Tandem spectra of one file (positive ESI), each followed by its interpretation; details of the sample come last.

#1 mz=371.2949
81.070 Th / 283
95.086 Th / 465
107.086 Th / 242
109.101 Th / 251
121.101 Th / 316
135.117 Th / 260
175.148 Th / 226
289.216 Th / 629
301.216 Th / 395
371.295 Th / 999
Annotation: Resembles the [M+H-2H2O]+ spectrum of ChenoDeoxyCholic acid (CC(CCC(=O)O)C1CCC2C3C(O)CC4CC(O)CCC4(C)C3CCC12C, m/z 357.2788); the precursor differs by +CH2. Ion formula C25H39O2+. Reads as one more CH2 (methylated form or homolog). The formula is firmer than the structure. Observed at 6.8 min.
Fragment ions: m/z 81.070 C6H9+; m/z 95.086 C7H11+; m/z 107.086 C8H11+; m/z 109.101 C8H13+; m/z 135.117 C10H15+; m/z 175.148 C13H19+; m/z 289.216 C19H29O2+ loss of C6H10; m/z 301.216 C20H29O2+ loss of C5H10; m/z 371.295 C25H39O2+ precursor

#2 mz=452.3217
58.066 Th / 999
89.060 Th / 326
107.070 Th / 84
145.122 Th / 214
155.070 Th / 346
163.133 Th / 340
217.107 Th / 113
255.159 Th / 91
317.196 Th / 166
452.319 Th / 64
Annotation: Composition C22H46NO8+; not identified further. Observed at 6.5 min.
Fragment ions: m/z 89.060 C4H9O2+; m/z 107.070 C4H11O3+; m/z 145.122 C8H17O2+; m/z 155.070 C8H11O3+; m/z 163.133 C8H19O3+; m/z 217.107 C10H17O5+; m/z 452.319 C22H46NO8+ precursor

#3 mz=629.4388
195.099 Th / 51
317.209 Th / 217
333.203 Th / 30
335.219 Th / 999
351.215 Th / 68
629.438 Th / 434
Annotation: C36H62NaO7+; most likely C36H62O7 as [M+Na]+. No structure assigned. Class: Fatty Acyls. Observed at 8.3 min.
Ranked candidates for C36H62O7 [M+Na]+: CCCCCC1OC1CC=CCCCCCCCC(=O)OOC(=O)CCCCCCCC1OC1CC1OC1CCCCC (in silico), p=9%; CCCCCC1OC1CC=CCCCCCCCC(=O)OOOC(=O)CCCCCCCC=CCC1OC1CCCCC (in silico), p=7%; something else, p=84%
Fragment ions: m/z 195.099 C9H16NaO3+; m/z 317.209 C18H30NaO3+; m/z 335.219 C18H32NaO4+; m/z 351.215 C18H32NaO5+; m/z 629.438 C36H62NaO7+ precursor

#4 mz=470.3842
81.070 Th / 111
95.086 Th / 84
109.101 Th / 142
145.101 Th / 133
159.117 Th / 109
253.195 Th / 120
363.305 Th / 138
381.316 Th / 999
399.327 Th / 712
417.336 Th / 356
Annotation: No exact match. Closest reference: trihydroxycholestanoic acid, CC(CCCC(C)C1CCC2C3C(O)CC4CC(O)CCC4(C)C3CC(O)C12C)C(=O)O ([M+NH4]+ 468.3684), shifted by +2.0157 (+H2). So [M+NH4]+ of C27H48O5. The scaffold is a hypothesis. Observed at 5.1 min.
Fragment ions: m/z 81.070 C6H9+; m/z 95.086 C7H11+; m/z 109.101 C8H13+; m/z 145.101 C11H13+; m/z 159.117 C12H15+; m/z 253.195 C19H25+; m/z 381.316 C27H41O+ loss of H11NO4; m/z 399.327 C27H43O2+ loss of H9NO3; m/z 417.336 C27H45O3+ loss of 2 H2O + NH3

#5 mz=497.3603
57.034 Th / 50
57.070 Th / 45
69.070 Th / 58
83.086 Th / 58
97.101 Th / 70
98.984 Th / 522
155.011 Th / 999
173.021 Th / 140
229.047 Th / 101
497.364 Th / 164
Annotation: Composition C30H50NaO4+; not identified further. This ion alone may not settle the call. Observed at 7.5 min.
Fragment ions: m/z 57.034 C3H5O+; m/z 57.070 C4H9+; m/z 69.070 C5H9+; m/z 83.086 C6H11+; m/z 97.101 C7H13+; m/z 173.021 C8H6NaO3+; m/z 229.047 C11H10NaO4+; m/z 497.364 C30H50NaO4+ precursor

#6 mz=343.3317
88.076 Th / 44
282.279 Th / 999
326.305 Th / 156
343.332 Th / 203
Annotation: C20H43N2O2+; most likely C20H42N2O2 as [M+H]+. No structure assigned. Observed at 6.2 min.
Fragment ions: m/z 88.076 C4H10NO+; m/z 282.279 C18H36NO+ loss of C2H7NO; m/z 326.305 C20H40NO2+ loss of NH3; m/z 343.332 C20H43N2O2+ precursor

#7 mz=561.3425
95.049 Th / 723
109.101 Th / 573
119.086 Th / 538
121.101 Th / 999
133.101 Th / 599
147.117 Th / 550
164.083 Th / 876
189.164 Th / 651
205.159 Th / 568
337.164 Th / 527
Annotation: Composition C32H49O8+; not identified further. Observed at 4.9 min.
Ranked candidates: Cochlioquinol iii, CCC(C)C(O)C(C)C1=C(CC(C)=O)C(=O)C2=C(OC3(C)CCC4OC(C(C)(C)O)CCC4(C)C3C2O)C1(O)OC as [M+H-H2O]+, p=8%; CC(=O)OC1CC2C3(C)CCC(OC(=O)CC(=O)O)C(C)(C)C3CCC2(C)C2(C)CCC(C3(C)CCC(=O)O3)C12 as [M+H]+, p=3%; something else, p=89%
Fragment ions: m/z 95.049 C6H7O+; m/z 109.101 C8H13+; m/z 119.086 C9H11+; m/z 133.101 C10H13+; m/z 147.117 C11H15+; m/z 164.083 C10H12O2+•; m/z 189.164 C14H21+; m/z 205.159 C14H21O+; m/z 337.164 C18H25O6+

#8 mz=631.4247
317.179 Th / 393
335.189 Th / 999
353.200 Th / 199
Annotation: Not annotated. Observed at 6.4 min.

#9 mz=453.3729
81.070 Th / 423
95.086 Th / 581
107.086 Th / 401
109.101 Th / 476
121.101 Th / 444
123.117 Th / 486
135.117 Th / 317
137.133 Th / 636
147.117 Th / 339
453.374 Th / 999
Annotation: Composition C31H49O2+; not identified further. Observed at 8.2 min.
Fragment ions: m/z 81.070 C6H9+; m/z 95.086 C7H11+; m/z 107.086 C8H11+; m/z 109.101 C8H13+; m/z 123.117 C9H15+; m/z 135.117 C10H15+; m/z 137.133 C10H17+; m/z 147.117 C11H15+; m/z 453.374 C31H49O2+ precursor

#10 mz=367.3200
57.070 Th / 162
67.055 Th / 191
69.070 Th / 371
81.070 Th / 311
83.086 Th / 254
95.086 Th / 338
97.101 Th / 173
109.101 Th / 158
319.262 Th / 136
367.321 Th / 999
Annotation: [M+H-H2O]+ of MG 20:1, C23H44O4. Observed at 7.3 min.
Fragment ions: m/z 57.070 C4H9+; m/z 67.055 C5H7+; m/z 69.070 C5H9+; m/z 81.070 C6H9+; m/z 83.086 C6H11+; m/z 95.086 C7H11+; m/z 97.101 C7H13+; m/z 109.101 C8H13+; m/z 319.262 C21H35O2+ loss of C2H8O; m/z 367.321 C23H43O3+ precursor

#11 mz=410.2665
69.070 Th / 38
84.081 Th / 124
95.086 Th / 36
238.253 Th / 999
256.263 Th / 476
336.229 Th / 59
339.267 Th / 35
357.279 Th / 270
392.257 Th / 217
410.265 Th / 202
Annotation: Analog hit: LPE O-16:1 | [M+H]+ | delta -28.0313 | -C2H4. Ion C19H41NO6P+, neutral C19H40NO6P. Most simply C2H4 fewer (chain two carbons shorter), position undetermined. Treat the relationship as a lead only. Observed at 5.7 min.
Fragment ions: m/z 69.070 C5H9+; m/z 84.081 C5H10N+; m/z 95.086 C7H11+; m/z 238.253 C16H32N+; m/z 256.263 C16H34NO+; m/z 336.229 C16H35NO4P+ loss of C3H6O2; m/z 392.257 C19H39NO5P+ loss of H2O; m/z 410.265 C19H41NO6P+ precursor

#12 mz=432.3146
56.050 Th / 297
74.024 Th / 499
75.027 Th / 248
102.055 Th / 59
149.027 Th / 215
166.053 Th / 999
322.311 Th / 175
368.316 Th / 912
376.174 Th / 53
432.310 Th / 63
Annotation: C23H46NO4S+; most likely C23H45NO4S as [M+H]+. No structure assigned. Class: Carboxylic acids and derivatives. Observed at 7.5 min.
Ranked candidates for C23H45NO4S [M+H]+: 4-methylsulfinyl-2-(octadecanoylamino)butanoic acid, CCCCCCCCCCCCCCCCCC(=O)NC(CCS(C)=O)C(=O)O (in silico), p=17%; something else, p=83%
Fragment ions: m/z 56.050 C3H6N+; m/z 74.024 C2H4NO2+; m/z 102.055 C4H8NO2+; m/z 149.027 C5H9O3S+; m/z 166.053 C5H12NO3S+; m/z 322.311 C21H40NO+; m/z 368.316 C22H42NO3+ loss of CH4OS; m/z 432.310 C23H46NO4S+ precursor

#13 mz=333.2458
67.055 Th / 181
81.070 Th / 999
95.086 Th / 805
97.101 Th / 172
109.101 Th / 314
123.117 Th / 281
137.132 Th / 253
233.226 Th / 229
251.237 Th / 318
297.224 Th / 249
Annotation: Ion C18H37O3S+; neutral C18H36O3S, RDBE 1; structure open. Observed at 4.1 min.
Fragment ions: m/z 67.055 C5H7+; m/z 81.070 C6H9+; m/z 95.086 C7H11+; m/z 97.101 C7H13+; m/z 109.101 C8H13+; m/z 123.117 C9H15+; m/z 137.132 C10H17+; m/z 233.226 C17H29+; m/z 251.237 C17H31O+ loss of CH6O2S; m/z 297.224 C18H33OS+ loss of 2 H2O

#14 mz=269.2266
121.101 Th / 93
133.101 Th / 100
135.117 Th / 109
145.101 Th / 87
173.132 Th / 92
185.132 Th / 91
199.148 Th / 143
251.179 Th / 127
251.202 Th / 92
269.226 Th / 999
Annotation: Composition C20H29+; not identified further. Observed at 4.9 min.
Fragment ions: m/z 133.101 C10H13+; m/z 135.117 C10H15+; m/z 145.101 C11H13+; m/z 173.132 C13H17+ loss of C7H12; m/z 185.132 C14H17+ loss of C6H12; m/z 199.148 C15H19+ loss of C5H10; m/z 269.226 C20H29+ precursor

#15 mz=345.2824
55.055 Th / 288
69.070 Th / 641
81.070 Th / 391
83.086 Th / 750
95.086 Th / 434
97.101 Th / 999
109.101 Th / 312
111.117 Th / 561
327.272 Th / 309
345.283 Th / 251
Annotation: Level 4: C20H40O2S | [M+H]+. Observed at 7.1 min.
Fragment ions: m/z 55.055 C4H7+; m/z 69.070 C5H9+; m/z 81.070 C6H9+; m/z 83.086 C6H11+; m/z 95.086 C7H11+; m/z 97.101 C7H13+; m/z 109.101 C8H13+; m/z 111.117 C8H15+; m/z 327.272 C20H39OS+ loss of H2O; m/z 345.283 C20H41O2S+ precursor

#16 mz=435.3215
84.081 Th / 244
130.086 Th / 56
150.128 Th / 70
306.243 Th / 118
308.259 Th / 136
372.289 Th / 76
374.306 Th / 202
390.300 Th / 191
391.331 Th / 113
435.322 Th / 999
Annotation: Best ion formula, uncertain: C25H43N2O4+. Observed at 5.7 min.
Fragment ions: m/z 84.081 C5H10N+; m/z 130.086 C6H12NO2+; m/z 150.128 C10H16N+; m/z 306.243 C19H32NO2+; m/z 308.259 C19H34NO2+; m/z 372.289 C24H38NO2+ loss of CH5NO2; m/z 374.306 C24H40NO2+ loss of CH3NO2; m/z 390.300 C24H40NO3+ loss of CH3NO; m/z 391.331 C24H43N2O2+ loss of CO2; m/z 435.322 C25H43N2O4+ precursor

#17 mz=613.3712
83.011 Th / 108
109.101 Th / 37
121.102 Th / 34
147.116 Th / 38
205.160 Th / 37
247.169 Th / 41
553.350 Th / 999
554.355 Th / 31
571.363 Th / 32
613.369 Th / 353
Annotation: C34H54NaO8+; most likely C34H54O8 as [M+Na]+. No structure assigned. Observed at 7.9 min.
Fragment ions: m/z 83.011 C2H4NaO2+; m/z 247.169 C16H23O2+; m/z 553.350 C32H50NaO6+ loss of C2H4O2; m/z 613.369 C34H54NaO8+ precursor

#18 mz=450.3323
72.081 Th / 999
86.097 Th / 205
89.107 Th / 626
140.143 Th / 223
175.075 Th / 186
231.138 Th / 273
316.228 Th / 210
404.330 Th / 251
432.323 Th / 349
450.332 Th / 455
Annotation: Level 4: C25H43N3O4 | [M+H]+. Observed at 4.4 min.
Fragment ions: m/z 72.081 C4H10N+; m/z 86.097 C5H12N+; m/z 89.107 C4H13N2+; m/z 140.143 C9H18N+; m/z 175.075 C11H11O2+; m/z 231.138 C15H19O2+; m/z 316.228 C20H30NO2+; m/z 432.323 C25H42N3O3+ loss of H2O; m/z 450.332 C25H44N3O4+ precursor

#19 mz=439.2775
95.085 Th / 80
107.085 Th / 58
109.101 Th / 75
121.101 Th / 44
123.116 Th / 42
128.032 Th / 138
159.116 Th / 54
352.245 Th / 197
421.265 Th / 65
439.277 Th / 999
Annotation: C21H40N2NaO6+; most likely C21H40N2O6 as [M+Na]+. No structure assigned. Class: Carboxylic acids and derivatives. Observed at 6.1 min.
Ranked candidates for C21H40N2O6 [M+Na]+: CCCCCCCCCCCCCC(O)CC(=O)NCC(=O)NC(CO)C(=O)O (in silico), p=9%; CC(C)CCCCCCCCCCC(O)CC(=O)NCC(=O)NC(CO)C(=O)O (in silico), p=7%; something else, p=84%
Fragment ions: m/z 95.085 C7H11+; m/z 107.085 C8H11+; m/z 109.101 C8H13+; m/z 123.116 C9H15+; m/z 128.032 C3H7NNaO3+; m/z 159.116 C12H15+; m/z 352.245 C18H35NNaO4+ loss of C3H5NO2; m/z 439.277 C21H40N2NaO6+ precursor

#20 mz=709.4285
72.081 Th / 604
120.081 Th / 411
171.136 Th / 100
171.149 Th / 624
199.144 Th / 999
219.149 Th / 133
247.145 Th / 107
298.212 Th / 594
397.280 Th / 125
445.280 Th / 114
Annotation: C38H57N6O7+; most likely C38H56N6O7 as [M+H]+. No structure assigned. Class: Carboxylic acids and derivatives. Observed at 4.1 min.
Ranked candidates for C38H56N6O7 [M+H]+: CC(C)C(N)C(=O)NC(C(=O)NC(C(=O)NC(C(=O)NC(Cc1ccccc1)C(=O)NC(Cc1ccccc1)C(=O)O)C(C)C)C(C)C)C(C)C (in silico), p=22%; something else, p=78%
Fragment ions: m/z 72.081 C4H10N+; m/z 120.081 C8H10N+; m/z 171.136 C6H15N6+; m/z 171.149 C9H19N2O+; m/z 199.144 C10H19N2O2+; m/z 219.149 C13H19N2O+; m/z 247.145 C14H19N2O2+; m/z 298.212 C15H28N3O3+; m/z 397.280 C20H37N4O4+; m/z 445.280 C24H37N4O4+

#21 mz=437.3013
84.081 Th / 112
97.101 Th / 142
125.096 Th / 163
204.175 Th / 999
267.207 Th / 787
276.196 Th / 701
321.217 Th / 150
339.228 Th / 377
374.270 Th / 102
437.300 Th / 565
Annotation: Best ion formula, uncertain: C24H41N2O5+. Observed at 5.0 min.
Fragment ions: m/z 84.081 C5H10N+; m/z 97.101 C7H13+; m/z 125.096 C8H13O+; m/z 204.175 C14H22N+; m/z 267.207 C15H27N2O2+; m/z 276.196 C17H26NO2+; m/z 321.217 C18H29N2O3+; m/z 339.228 C18H31N2O4+ loss of C6H10O; m/z 374.270 C23H36NO3+ loss of CH5NO2; m/z 437.300 C24H41N2O5+ precursor

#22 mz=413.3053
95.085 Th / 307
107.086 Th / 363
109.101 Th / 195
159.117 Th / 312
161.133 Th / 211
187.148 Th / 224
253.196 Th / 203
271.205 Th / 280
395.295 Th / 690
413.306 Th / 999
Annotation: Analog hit: a known compound | CC(CCCC(CO)C(=O)O)C1CCC2C3C(O)CC4CC(O)CCC4(C)C3CC(O)C12C | [M+H-2H2O]+ | delta -18.0106 | -H2O. Ion formula C27H41O3+. The formula is firmer than the structure. Observed at 4.7 min.
Fragment ions: m/z 95.085 C7H11+; m/z 107.086 C8H11+; m/z 109.101 C8H13+; m/z 159.117 C12H15+; m/z 161.133 C12H17+; m/z 187.148 C14H19+; m/z 253.196 C19H25+; m/z 395.295 C27H39O2+ loss of H2O; m/z 413.306 C27H41O3+ precursor

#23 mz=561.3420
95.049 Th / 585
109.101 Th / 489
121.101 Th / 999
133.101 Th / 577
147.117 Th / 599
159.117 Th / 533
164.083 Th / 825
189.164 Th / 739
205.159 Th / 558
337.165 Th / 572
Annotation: Composition C32H49O8+; not identified further. Observed at 5.9 min.
Ranked candidates: Cochlioquinol iii, CCC(C)C(O)C(C)C1=C(CC(C)=O)C(=O)C2=C(OC3(C)CCC4OC(C(C)(C)O)CCC4(C)C3C2O)C1(O)OC as [M+H-H2O]+, p=8%; CC(=O)OC1CC2C3(C)CCC(OC(=O)CC(=O)O)C(C)(C)C3CCC2(C)C2(C)CCC(C3(C)CCC(=O)O3)C12 as [M+H]+, p=3%; something else, p=89%
Fragment ions: m/z 95.049 C6H7O+; m/z 109.101 C8H13+; m/z 133.101 C10H13+; m/z 147.117 C11H15+; m/z 159.117 C12H15+; m/z 164.083 C10H12O2+•; m/z 189.164 C14H21+; m/z 205.159 C14H21O+; m/z 337.165 C18H25O6+

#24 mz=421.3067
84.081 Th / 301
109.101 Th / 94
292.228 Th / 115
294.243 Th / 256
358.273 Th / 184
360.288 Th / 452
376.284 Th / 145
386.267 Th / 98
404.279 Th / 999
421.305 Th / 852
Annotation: Composition C24H41N2O4+; not identified further. Observed at 5.2 min.
Fragment ions: m/z 84.081 C5H10N+; m/z 109.101 C8H13+; m/z 292.228 C18H30NO2+; m/z 294.243 C18H32NO2+; m/z 376.284 C23H38NO3+ loss of CH3NO; m/z 404.279 C24H38NO4+ loss of NH3; m/z 421.305 C24H41N2O4+ precursor

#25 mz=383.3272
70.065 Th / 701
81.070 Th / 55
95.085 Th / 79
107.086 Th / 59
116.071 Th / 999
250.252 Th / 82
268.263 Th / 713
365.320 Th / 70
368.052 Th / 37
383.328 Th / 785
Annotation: C22H43N2O3+; most likely C22H42N2O3 as [M+H]+. No structure assigned. Observed at 4.6 min.
Fragment ions: m/z 70.065 C4H8N+; m/z 81.070 C6H9+; m/z 95.085 C7H11+; m/z 107.086 C8H11+; m/z 116.071 C5H10NO2+; m/z 250.252 C17H32N+; m/z 268.263 C17H34NO+; m/z 383.328 C22H43N2O3+ precursor

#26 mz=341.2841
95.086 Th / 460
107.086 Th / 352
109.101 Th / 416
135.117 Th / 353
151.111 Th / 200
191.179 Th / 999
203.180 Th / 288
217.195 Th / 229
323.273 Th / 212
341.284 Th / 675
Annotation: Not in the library, but it fragments like 17(21)-Hopen-6-one (CC(C)C1=C2CCC3(C)C(CCC4C5(C)CCCC(C)(C)C5C(=O)CC43C)C2(C)CC1) offset by -84.0939 = -C6H12. So [M+H]+ of C24H36O. The link is tentative. Observed at 6.1 min.
Fragment ions: m/z 95.086 C7H11+; m/z 107.086 C8H11+; m/z 109.101 C8H13+; m/z 135.117 C10H15+; m/z 151.111 C10H15O+; m/z 191.179 C14H23+; m/z 203.180 C15H23+; m/z 217.195 C16H25+; m/z 323.273 C24H35+ loss of H2O; m/z 341.284 C24H37O+ precursor

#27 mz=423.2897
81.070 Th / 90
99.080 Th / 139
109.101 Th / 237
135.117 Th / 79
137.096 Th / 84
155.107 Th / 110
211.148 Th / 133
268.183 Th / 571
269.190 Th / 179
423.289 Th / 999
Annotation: Composition C28H39O3+; not identified further. Class: Steroids and steroid derivatives. Observed at 7.3 min.
Fragment ions: m/z 81.070 C6H9+; m/z 99.080 C6H11O+; m/z 109.101 C8H13+; m/z 135.117 C10H15+; m/z 137.096 C9H13O+; m/z 155.107 C9H15O2+; m/z 211.148 C16H19+; m/z 268.183 C19H24O+•; m/z 269.190 C19H25O+; m/z 423.289 C28H39O3+ precursor

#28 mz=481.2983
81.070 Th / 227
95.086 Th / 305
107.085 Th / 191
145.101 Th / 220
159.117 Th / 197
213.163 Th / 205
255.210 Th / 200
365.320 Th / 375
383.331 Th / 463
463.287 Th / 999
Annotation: Composition C27H45O5S+; not identified further. Class: Steroids and steroid derivatives. Observed at 5.2 min.
Fragment ions: m/z 81.070 C6H9+; m/z 95.086 C7H11+; m/z 107.085 C8H11+; m/z 145.101 C11H13+; m/z 159.117 C12H15+; m/z 213.163 C16H21+; m/z 255.210 C19H27+; m/z 383.331 C27H43O+ loss of H2O4S; m/z 463.287 C27H43O4S+ loss of H2O

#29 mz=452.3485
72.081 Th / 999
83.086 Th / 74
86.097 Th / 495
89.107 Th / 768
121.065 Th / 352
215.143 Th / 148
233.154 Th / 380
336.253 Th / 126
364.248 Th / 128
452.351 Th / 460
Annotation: Best ion formula, uncertain: C25H46N3O4+. This ion alone may not settle the call. Observed at 4.5 min.
Fragment ions: m/z 72.081 C4H10N+; m/z 83.086 C6H11+; m/z 86.097 C5H12N+; m/z 89.107 C4H13N2+; m/z 121.065 C8H9O+; m/z 215.143 C15H19O+; m/z 233.154 C15H21O2+; m/z 336.253 C20H34NO3+; m/z 364.248 C21H34NO4+ loss of C4H12N2; m/z 452.351 C25H46N3O4+ precursor

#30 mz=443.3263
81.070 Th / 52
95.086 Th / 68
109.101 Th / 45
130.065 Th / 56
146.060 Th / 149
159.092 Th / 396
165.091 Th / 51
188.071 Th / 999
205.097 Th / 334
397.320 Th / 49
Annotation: Putatively C16:0 N-Acyl Tryptophan (C27H42N2O3, [M+H]+): CCCCCCCCCCCCCCCC(=O)NC(Cc1c[nH]c2ccccc12)C(=O)O Branching and double-bond position are not determined by this spectrum. Observed at 8.0 min.
Fragment ions: m/z 81.070 C6H9+; m/z 95.086 C7H11+; m/z 109.101 C8H13+; m/z 130.065 C9H8N+; m/z 146.060 C9H8NO+; m/z 159.092 C10H11N2+; m/z 188.071 C11H10NO2+; m/z 205.097 C11H13N2O2+; m/z 397.320 C26H41N2O+ loss of CH2O2

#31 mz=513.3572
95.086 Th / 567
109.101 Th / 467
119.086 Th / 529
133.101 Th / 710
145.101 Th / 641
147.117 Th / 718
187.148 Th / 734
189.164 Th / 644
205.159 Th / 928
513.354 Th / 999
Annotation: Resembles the [M+H-H2O]+ spectrum of Alisol B 23-acetate (CC(=O)OC(CC(C)C1=C2CC(O)C3C4(C)CCC(=O)C(C)(C)C4CCC3(C)C2(C)CC1)C1OC1(C)C, m/z 497.3625); the precursor differs by +O. Ion formula C32H49O5+. The link is tentative. Observed at 7.9 min.
Fragment ions: m/z 95.086 C7H11+; m/z 109.101 C8H13+; m/z 119.086 C9H11+; m/z 133.101 C10H13+; m/z 145.101 C11H13+; m/z 147.117 C11H15+; m/z 187.148 C14H19+; m/z 189.164 C14H21+; m/z 205.159 C14H21O+; m/z 513.354 C32H49O5+ precursor

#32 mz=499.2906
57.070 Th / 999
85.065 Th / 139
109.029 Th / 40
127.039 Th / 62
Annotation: Composition C26H43O9+; not identified further. Class: Carboxylic acids and derivatives. Observed at 7.9 min.
Ranked candidates: CC(C)(C)C(=O)OCC(O)C1OC(OC(=O)C(C)(C)C)C(OC(=O)C(C)(C)C)C1OC(=O)C(C)(C)C as [M+H-H2O]+, p=18%; CCC(C)C(=O)OCC1OC(O)C(OC(=O)C(C)CC)C(OC(=O)C(C)CC)C1OC(=O)C(C)CC as [M+H-H2O]+, p=10%; CC(C)(C)C(=O)OCC1OC(O)C(OC(=O)C(C)(C)C)C(OC(=O)C(C)(C)C)C1OC(=O)C(C)(C)C as [M+H-H2O]+, p=10%; CC(C)(C)C(=O)OCC1OC=C(OC(=O)C(C)(C)C)C(OC(=O)C(C)(C)C)C1OC(=O)C(C)(C)C as [M+H]+, p=9%; CC(C)(C)C(=O)OCC(O)C(OC(=O)C(C)(C)C)C(OC(=O)C(C)(C)C)C(C=O)OC(=O)C(C)(C)C as [M+H-H2O]+, p=5%; something else, p=48%
Fragment ions: m/z 57.070 C4H9+; m/z 85.065 C5H9O+; m/z 127.039 C6H7O3+

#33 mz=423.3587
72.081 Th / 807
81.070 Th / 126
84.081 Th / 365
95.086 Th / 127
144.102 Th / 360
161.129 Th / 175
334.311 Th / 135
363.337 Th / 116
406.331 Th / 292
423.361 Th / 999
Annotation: C25H47N2O3+; most likely C25H46N2O3 as [M+H]+. No structure assigned. Observed at 5.9 min.
Fragment ions: m/z 72.081 C4H10N+; m/z 81.070 C6H9+; m/z 84.081 C5H10N+; m/z 95.086 C7H11+; m/z 144.102 C7H14NO2+; m/z 161.129 C7H17N2O2+; m/z 334.311 C22H40NO+ loss of C3H7NO2; m/z 363.337 C23H43N2O+ loss of C2H4O2; m/z 406.331 C25H44NO3+ loss of NH3; m/z 423.361 C25H47N2O3+ precursor

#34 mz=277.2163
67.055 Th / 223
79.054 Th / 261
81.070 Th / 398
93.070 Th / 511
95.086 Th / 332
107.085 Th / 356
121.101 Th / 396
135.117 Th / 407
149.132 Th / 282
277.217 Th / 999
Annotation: FA 18:3;O, C18H30O3, [M+H-H2O]+ (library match). The places of the oxygens and of any double bond are not determined. Observed at 4.7 min.
Fragment ions: m/z 67.055 C5H7+; m/z 79.054 C6H7+; m/z 81.070 C6H9+; m/z 93.070 C7H9+; m/z 95.086 C7H11+; m/z 107.085 C8H11+; m/z 135.117 C10H15+; m/z 149.132 C11H17+; m/z 277.217 C18H29O2+ precursor

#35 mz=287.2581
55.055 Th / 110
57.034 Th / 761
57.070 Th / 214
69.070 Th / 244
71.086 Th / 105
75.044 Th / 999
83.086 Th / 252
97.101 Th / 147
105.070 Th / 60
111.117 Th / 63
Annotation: C17H35O3+; most likely C17H34O3 as [M+H]+. No structure assigned. Observed at 6.2 min.
Fragment ions: m/z 55.055 C4H7+; m/z 57.034 C3H5O+; m/z 57.070 C4H9+; m/z 69.070 C5H9+; m/z 71.086 C5H11+; m/z 75.044 C3H7O2+; m/z 83.086 C6H11+; m/z 97.101 C7H13+; m/z 105.070 C8H9+; m/z 111.117 C8H15+

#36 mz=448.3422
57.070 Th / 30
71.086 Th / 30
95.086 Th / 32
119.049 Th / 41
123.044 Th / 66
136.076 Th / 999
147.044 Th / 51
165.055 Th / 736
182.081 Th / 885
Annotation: C27H45NO4, [M+H]+, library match (level 2). SMILES CCCCCCCCCCCCCCCCCC(=O)NC(Cc1ccc(O)cc1)C(=O)O Chain, branch and double-bond positions are not determined. Observed at 8.0 min.
Fragment ions: m/z 71.086 C5H11+; m/z 95.086 C7H11+; m/z 119.049 C8H7O+; m/z 123.044 C7H7O2+; m/z 136.076 C8H10NO+; m/z 147.044 C9H7O2+; m/z 165.055 C9H9O3+; m/z 182.081 C9H12NO3+

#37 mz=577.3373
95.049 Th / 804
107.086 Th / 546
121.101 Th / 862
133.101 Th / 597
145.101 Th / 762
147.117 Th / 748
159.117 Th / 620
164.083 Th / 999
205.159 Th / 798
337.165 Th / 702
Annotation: Composition C32H49O9+; not identified further. Observed at 4.2 min.
Fragment ions: m/z 95.049 C6H7O+; m/z 107.086 C8H11+; m/z 133.101 C10H13+; m/z 145.101 C11H13+; m/z 147.117 C11H15+; m/z 159.117 C12H15+; m/z 164.083 C10H12O2+•; m/z 205.159 C14H21O+; m/z 337.165 C18H25O6+

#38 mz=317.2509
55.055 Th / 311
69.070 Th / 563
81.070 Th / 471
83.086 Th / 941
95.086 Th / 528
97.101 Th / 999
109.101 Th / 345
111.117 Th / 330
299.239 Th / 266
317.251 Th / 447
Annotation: Best ion formula, uncertain: C18H37O2S+. Observed at 6.2 min.
Ranked candidates for C18H36O2S [M+H]+: 17-methylsulfinylheptadecan-2-one, CC(=O)CCCCCCCCCCCCCCCS(C)=O, p=15%; something else, p=85%
Fragment ions: m/z 55.055 C4H7+; m/z 69.070 C5H9+; m/z 81.070 C6H9+; m/z 83.086 C6H11+; m/z 95.086 C7H11+; m/z 97.101 C7H13+; m/z 109.101 C8H13+; m/z 111.117 C8H15+; m/z 317.251 C18H37O2S+ precursor

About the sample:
Source given for the study: environmental samples
Acquired on: Q Exactive
Study design: Environmental samples from many habitats (soil, sediment, water, plants, animals) contributed to the Earth Microbiome Project were profiled by untargeted LC-MS/MS. The design is a cross-habitat survey without a single intervention; blanks and QC mixes are included.
Method: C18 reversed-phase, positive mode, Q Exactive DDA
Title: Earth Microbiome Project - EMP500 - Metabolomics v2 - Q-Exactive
